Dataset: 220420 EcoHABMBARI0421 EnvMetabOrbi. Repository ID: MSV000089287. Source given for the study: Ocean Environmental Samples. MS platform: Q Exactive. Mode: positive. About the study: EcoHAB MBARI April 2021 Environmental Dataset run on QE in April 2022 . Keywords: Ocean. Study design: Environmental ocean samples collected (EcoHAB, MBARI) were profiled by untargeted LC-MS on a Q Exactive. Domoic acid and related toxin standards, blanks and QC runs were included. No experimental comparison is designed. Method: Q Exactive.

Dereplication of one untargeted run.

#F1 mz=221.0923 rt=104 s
- large: 158.0603 [C10H8NO+ (loss of CH5NO2)] 175.0868 [C10H11N2O+ (loss of CH2O2)] 221.0929 [precursor]
- medium: 130.0653 [C9H8N+ (loss of C2H5NO3)] 132.0445 [C8H6NO+ (loss of C3H7NO2)] 157.0763 [C10H9N2+ (loss of CH2O2 + H2O)] 203.0824 [C11H11N2O2+ (loss of H2O)]
- small: 204.0656 [C11H10NO3+ (loss of NH3)]
Identity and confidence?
The ion is C11H13N2O3+. Likely class: Indoles and derivatives. Confidence 1.00.

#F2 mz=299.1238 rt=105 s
- large: 165.0546 [C9H9O3+] 236.0905 253.1196 254.1008 281.1132 [C13H17N2O5+ (loss of H2O)] 282.0984 [C13H16NO6+ (loss of NH3)] 299.1253 [precursor]
- medium: 237.0972 237.1222 264.0866 [C13H14NO5+ (loss of H2O + NH3)]
Best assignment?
The ion is C13H19N2O6+. Confidence 0.98.

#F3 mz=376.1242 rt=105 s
- large: 249.0754 [C13H13O5+] 277.0709 [C14H13O6+ (loss of CH9NO4)] 295.0818 [C14H15O7+ (loss of CH7NO3)] 305.1013 313.0915 [C14H17O8+ (loss of CH5NO2)] 323.0766 [C15H15O8+ (loss of 2 H2O + NH3)] 323.1129 341.0870 [C15H17O9+ (loss of H2O + NH3)] 341.1237 359.0921
What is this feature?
C15H22NO10+; most likely C15H18O10 as [M+NH4]+. No structure assigned. Confidence 0.96.

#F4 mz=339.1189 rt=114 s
- large: 321.1083 [C15H17N2O6+ (loss of H2O)] 321.1455 339.1180 [precursor]
- medium: 275.1029 [C14H15N2O4+ (loss of CH2O2 + H2O)] 277.1190 [C14H17N2O4+ (loss of CH2O3)] 293.1130 [C14H17N2O5+ (loss of CH2O2)] 303.0974 [C15H15N2O5+ (loss of 2 H2O)] 303.1332 322.0898 322.1368
Best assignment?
The ion is C15H19N2O7+. Confidence 0.95.

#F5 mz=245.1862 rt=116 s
- large: 100.1122 [C6H14N+] 245.1863 [precursor]
- medium: 117.1387 [C6H17N2+] 209.1651 [C12H21N2O+ (loss of 2 H2O)] 227.1757 [C12H23N2O2+ (loss of H2O)]
Annotation?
C12H25N2O3+; most likely C12H24N2O3 as [M+H]+. No structure assigned. Confidence 0.99.
Ranked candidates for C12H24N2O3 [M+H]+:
- 6-(6-aminohexylamino)-6-oxohexanoic acid, NCCCCCCNC(=O)CCCCC(=O)O (in silico) 22%
- other 78%

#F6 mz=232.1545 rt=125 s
- large: 85.0286 [C4H5O2+] 99.0442 [C5H7O2+] 151.0756 [C9H11O2+ (loss of C2H11NO2)] 179.0706 197.0810 215.0923 232.1540 [precursor]
- medium: 86.0603 [C4H8NO+] 173.0813 [C8H13O4+ (loss of C3H9N)] 197.1172 [C11H17O3+ (loss of H2O + NH3)]
What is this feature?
The ion is C11H22NO4+. Confidence 0.98.

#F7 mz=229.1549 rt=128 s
- large: 86.0966 [C5H12N+] 116.0708 [C5H10NO2+] 229.1546 [precursor]
- medium: 125.0598 [C7H9O2+] 167.0704 183.1127 [C9H15N2O2+ (loss of C2H6O)] 212.0913
- small: 84.0448 [C4H6NO+] 121.0647 [C8H9O+] 151.0752 [C9H11O2+ (loss of C2H10N2O)]
Which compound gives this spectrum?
C11H21N2O3+; most likely C11H20N2O3 as [M+H]+. No structure assigned. Likely class: Carboxylic acids and derivatives. Confidence 0.99.
Ranked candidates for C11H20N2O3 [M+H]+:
- Leucylproline, CC(C)CC(N)C(=O)N1CCCC1C(=O)O 15%
- H-Ile-Pro-OH, CCC(C)C(N)C(=O)N1CCCC1C(=O)O 7%
- other 78%

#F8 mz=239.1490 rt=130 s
- large: 89.0598 [C4H9O2+] 133.0860 [C6H13O3+]
- medium: 239.1465 [precursor]
Best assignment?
The ion is C10H23O6+. Likely class: Organooxygen compounds. Confidence 1.00.

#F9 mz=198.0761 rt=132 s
- large: 124.0758 [C7H10NO+ (loss of C2H2O3)] 152.0704 [C8H10NO2+ (loss of CH2O2)] 170.0813 [C8H12NO3+ (loss of CO)] 180.0652 [C9H10NO3+ (loss of H2O)] 183.0713 198.0757 [precursor]
- medium: 138.1279 166.0864 180.0875 180.1023
Which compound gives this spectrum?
The ion is C9H12NO4+. Confidence 0.99.

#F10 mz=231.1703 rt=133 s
- large: 86.0966 [C5H12N+]
- medium: 132.1021 [C6H14NO2+ (loss of C5H9NO)] 185.1651 [C10H21N2O+ (loss of CH2O2)] 196.1332 [C11H18NO2+ (loss of H2O + NH3)] 214.1438 [C11H20NO3+ (loss of NH3)] 231.1710 [precursor]
Which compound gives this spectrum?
The ion is C11H23N2O3+. Likely class: Carboxylic acids and derivatives. Confidence 1.00.

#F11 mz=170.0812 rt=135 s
- large: 110.0602 [C6H8NO+ (loss of C2H4O2)] 124.0758 [C7H10NO+ (loss of CH2O2)] 152.0708 [C8H10NO2+ (loss of H2O)] 170.0813 [precursor]
- medium: 96.0809 [C6H10N+ (loss of C2H2O3)]
- small: 128.0707 [C6H10NO2+ (loss of C2H2O)]
What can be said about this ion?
The ion is C8H12NO3+. Confidence 1.00.

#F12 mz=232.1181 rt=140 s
- large: 151.0756 [C9H11O2+ (loss of CH7NO3)] 179.0705 [C10H11O3+ (loss of 2 H2O + NH3)] 197.0810 [C10H13O4+ (loss of H2O + NH3)] 215.0919 [C10H15O5+ (loss of NH3)]
- medium: 105.0700 [C8H9+] 135.0806 [C9H11O+ (loss of CH7NO4)] 141.0547 [C7H9O3+ (loss of C3H9NO2)] 169.0861 [C9H13O3+ (loss of CH5NO2)] 179.1065 197.1174
Annotation?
C10H18NO5+; most likely C10H14O5 as [M+NH4]+. No structure assigned. Confidence 0.95.
